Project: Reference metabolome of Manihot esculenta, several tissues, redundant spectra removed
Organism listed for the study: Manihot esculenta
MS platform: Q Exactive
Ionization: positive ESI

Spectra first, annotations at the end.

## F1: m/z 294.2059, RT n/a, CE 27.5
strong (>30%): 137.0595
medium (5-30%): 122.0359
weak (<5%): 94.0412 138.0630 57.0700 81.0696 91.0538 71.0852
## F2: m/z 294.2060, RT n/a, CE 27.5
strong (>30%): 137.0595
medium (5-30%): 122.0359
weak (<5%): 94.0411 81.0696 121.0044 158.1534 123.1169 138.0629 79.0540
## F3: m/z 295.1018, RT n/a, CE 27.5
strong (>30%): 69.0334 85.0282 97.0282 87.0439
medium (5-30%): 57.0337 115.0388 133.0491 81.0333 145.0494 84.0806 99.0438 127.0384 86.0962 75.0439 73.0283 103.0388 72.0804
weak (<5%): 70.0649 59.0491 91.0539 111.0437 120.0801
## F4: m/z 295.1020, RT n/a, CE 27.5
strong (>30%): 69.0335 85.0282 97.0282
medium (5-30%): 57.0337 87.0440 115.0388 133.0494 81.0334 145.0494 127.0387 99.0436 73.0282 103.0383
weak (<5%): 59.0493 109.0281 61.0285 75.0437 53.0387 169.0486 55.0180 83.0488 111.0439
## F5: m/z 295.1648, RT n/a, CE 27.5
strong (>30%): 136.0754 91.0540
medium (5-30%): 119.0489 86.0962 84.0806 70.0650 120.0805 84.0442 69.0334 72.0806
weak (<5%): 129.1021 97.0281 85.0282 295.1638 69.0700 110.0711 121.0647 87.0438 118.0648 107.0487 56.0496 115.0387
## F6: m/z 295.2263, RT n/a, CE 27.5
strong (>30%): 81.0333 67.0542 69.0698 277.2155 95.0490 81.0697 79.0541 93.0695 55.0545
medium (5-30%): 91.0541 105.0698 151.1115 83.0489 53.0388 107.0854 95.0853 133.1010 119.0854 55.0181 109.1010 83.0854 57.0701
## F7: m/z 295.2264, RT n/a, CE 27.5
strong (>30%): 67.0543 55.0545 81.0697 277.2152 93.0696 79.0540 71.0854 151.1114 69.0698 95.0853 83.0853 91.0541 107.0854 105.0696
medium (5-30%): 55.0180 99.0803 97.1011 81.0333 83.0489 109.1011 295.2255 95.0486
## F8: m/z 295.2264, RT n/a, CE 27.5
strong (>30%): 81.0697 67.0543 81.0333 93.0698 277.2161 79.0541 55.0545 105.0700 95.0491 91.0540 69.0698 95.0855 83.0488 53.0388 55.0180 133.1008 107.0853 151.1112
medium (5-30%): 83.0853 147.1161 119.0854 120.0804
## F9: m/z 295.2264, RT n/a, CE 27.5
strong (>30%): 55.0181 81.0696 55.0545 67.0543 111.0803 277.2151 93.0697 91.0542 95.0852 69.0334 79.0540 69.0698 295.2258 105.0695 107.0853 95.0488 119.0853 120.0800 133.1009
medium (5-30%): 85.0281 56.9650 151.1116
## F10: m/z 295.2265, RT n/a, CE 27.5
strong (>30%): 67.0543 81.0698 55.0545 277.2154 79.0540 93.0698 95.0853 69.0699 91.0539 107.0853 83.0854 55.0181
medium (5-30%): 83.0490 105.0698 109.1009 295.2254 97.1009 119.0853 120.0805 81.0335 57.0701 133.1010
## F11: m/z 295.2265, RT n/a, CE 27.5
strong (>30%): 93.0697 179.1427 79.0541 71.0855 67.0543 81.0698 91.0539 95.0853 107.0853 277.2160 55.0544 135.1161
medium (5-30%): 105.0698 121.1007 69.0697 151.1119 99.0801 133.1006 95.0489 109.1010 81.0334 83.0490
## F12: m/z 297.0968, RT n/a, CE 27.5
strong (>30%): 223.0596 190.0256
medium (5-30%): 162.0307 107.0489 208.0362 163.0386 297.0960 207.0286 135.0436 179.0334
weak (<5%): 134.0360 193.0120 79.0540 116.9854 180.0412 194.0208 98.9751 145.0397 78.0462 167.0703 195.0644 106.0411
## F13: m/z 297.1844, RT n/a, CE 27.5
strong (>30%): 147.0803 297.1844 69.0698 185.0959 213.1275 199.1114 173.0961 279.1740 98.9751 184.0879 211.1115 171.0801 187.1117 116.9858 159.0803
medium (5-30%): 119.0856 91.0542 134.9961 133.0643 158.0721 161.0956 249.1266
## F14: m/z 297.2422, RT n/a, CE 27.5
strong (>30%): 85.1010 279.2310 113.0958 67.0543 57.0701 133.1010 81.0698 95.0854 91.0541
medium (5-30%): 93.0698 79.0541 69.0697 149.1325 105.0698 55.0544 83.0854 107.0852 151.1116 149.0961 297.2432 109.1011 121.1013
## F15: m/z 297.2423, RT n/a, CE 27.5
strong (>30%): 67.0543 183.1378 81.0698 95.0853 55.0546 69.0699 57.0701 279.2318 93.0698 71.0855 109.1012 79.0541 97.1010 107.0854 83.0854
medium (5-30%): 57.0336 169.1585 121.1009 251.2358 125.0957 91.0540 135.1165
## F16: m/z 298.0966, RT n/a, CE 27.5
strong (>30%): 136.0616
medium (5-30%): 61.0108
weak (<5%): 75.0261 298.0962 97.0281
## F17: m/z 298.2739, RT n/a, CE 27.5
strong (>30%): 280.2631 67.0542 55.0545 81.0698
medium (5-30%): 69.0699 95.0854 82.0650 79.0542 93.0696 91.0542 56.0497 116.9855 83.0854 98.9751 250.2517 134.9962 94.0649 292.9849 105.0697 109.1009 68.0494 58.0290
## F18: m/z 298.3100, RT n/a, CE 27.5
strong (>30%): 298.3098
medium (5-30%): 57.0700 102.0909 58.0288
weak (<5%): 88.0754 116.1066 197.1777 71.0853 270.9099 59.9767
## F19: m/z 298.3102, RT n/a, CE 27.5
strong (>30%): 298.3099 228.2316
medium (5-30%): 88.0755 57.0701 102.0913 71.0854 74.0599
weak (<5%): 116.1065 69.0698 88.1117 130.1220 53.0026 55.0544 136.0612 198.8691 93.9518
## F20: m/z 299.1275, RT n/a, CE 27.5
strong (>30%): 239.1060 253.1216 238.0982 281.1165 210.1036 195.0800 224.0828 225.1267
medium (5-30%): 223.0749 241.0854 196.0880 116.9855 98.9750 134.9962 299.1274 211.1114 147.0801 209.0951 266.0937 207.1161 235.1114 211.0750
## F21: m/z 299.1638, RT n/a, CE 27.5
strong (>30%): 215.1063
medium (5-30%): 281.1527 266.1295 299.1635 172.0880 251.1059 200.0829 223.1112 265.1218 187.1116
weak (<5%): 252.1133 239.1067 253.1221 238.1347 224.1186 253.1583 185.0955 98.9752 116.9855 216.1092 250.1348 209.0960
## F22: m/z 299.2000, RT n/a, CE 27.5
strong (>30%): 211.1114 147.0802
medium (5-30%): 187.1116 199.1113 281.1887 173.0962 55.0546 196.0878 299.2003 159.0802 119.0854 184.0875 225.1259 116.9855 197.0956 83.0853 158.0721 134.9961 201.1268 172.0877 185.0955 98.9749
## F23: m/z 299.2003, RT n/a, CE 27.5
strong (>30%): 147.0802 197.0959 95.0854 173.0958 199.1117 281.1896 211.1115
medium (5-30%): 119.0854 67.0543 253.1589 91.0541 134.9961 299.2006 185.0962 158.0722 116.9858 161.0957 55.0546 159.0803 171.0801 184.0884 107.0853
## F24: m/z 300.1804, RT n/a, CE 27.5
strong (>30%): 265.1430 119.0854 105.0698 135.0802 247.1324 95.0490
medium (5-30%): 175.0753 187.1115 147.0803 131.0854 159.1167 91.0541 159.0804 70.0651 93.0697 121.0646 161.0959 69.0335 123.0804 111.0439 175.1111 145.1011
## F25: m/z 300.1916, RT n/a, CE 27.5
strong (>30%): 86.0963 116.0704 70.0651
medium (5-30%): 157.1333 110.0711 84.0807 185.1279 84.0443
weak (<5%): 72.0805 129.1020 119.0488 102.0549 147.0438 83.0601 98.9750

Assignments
F1 (294.2059): The ion is C17H28NO3+. Class: Phenols.
F2 (294.2060): The ion is C17H28NO3+. Class: Phenols.
F3 (295.1018): Peaks explained: 85.0282 C4H5O2+, 69.0334 C4H5O+. The ion is C11H19O9+.
F4 (295.1020): Main product ions: 85.0282 C4H5O2+, 69.0335 C4H5O+. The ion is C11H19O9+.
F5 (295.1648): Fragment formulas: 136.0754 C8H10NO+, 119.0489 C8H7O+, 91.0540 C7H7+, 86.0962 C5H12N+, 84.0806 C5H10N+, 70.0650 C4H8N+. Tentative: H-Tyr-Leu-OH (C15H22N2O4, [M+H]+), CC(C)CC(NC(=O)C(N)Cc1ccc(O)cc1)C(=O)O, or a close isomer. Could also be H-Tyr-Ile-OH (CCC(C)C(NC(=O)C(N)Cc1ccc(O)cc1)C(=O)O). (Organic acids and derivatives > Carboxylic acids and derivatives)
F6 (295.2263): Fragment formulas: 81.0333 C5H5O+, 67.0542 C5H7+. The ion is C18H31O3+.
F7 (295.2264): The ion is C18H31O3+.
F8 (295.2264): C18H30O3, [M+H]+: FA 18:3;O or an isomer (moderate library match).
F9 (295.2264): Fragments: 81.0696 C6H9+, 55.0545 C4H7+, 55.0181 C3H3O+. Tentative: FA 18:3;O (C18H30O3, [M+H]+). Belongs to fatty acid.
F10 (295.2265): [M+H]+ of C18H30O3. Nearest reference: FA 18:3;O; the fit is partial. The places of the oxygens and of any double bond are not determined. Compound class: fatty acid.
F11 (295.2265): Lipid FA 18:3;O (C18H30O3, [M+H]+), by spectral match. Only the carbons, unsaturation and extra oxygens of the chain are known.
F12 (297.0968): Best ion formula, uncertain: C14H17O7+.
F13 (297.1844): Peaks explained: 213.1275 C15H17O+, 199.1114 C14H15O+, 185.0959 C13H13O+, 173.0961 C12H13O+, 147.0803 C10H11O+, 69.0698 C5H9+. The ion is C20H25O2+.
F14 (297.2422): The ion is C18H33O3+.
F15 (297.2423): The ion is C18H33O3+.
F16 (298.0966): Fragments: 136.0616 C5H6N5+, 61.0108 C2H5S+. Best structure, with high confidence: 5'-methylthioadenosine, CSCC1OC(n2cnc3c(N)ncnc32)C(O)C1O (C11H15N5O3S, [M+H]+). Class: 5'-deoxyribonucleosides.
Ranked candidates for C11H15N5O3S [M+H]+: 0.96 5'-methylthioadenosine, CSCC1OC(n2cnc3c(N)ncnc32)C(O)C1O; 0.04 something else
F17 (298.2739): Level 3: related to SPB 17:1;O2, with +C (+12.0000 Da). That gives C18H35NO2 ([M+H]+). The link is tentative.
F18 (298.3100): C19H40NO+; most likely C19H39NO as [M+H]+. No structure assigned. Class: Fatty Acyls.
Ranked candidates for C19H39NO [M+H]+: 0.43 N-methyloctadecanamide, CCCCCCCCCCCCCCCCCC(=O)NC; 0.57 something else
F19 (298.3102): C19H40NO+; most likely C19H39NO as [M+H]+. No structure assigned. Class: Fatty Acyls.
F20 (299.1275): Main product ions: 281.1165 C18H17O3+, 253.1216 C17H17O2+, 239.1060 C16H15O2+. The ion is C18H19O4+.
F21 (299.1638): The ion is C19H23O3+.
F22 (299.2000): The ion is C20H27O2+.
F23 (299.2003): Main product ions: 197.0959 C14H13O+, 147.0802 C10H11O+, 95.0854 C7H11+. The ion is C20H27O2+.
F24 (300.1804): The ion is C15H26NO5+. Class: Prenol lipids.
F25 (300.1916): C14H26N3O4+; most likely C14H25N3O4 as [M+H]+. No structure assigned. Class: Carboxylic acids and derivatives.
Ranked candidates for C14H25N3O4 [M+H]+: 0.17 Ala-Ile-Pro, CCC(C)C(NC(=O)C(C)N)C(=O)N1CCCC1C(=O)O; 0.07 Ile-Ala-Pro, CCC(C)C(N)C(=O)NC(C)C(=O)N1CCCC1C(=O)O; 0.06 Leu-Ala-Pro, CC(C)CC(N)C(=O)NC(C)C(=O)N1CCCC1C(=O)O; 0.70 something else
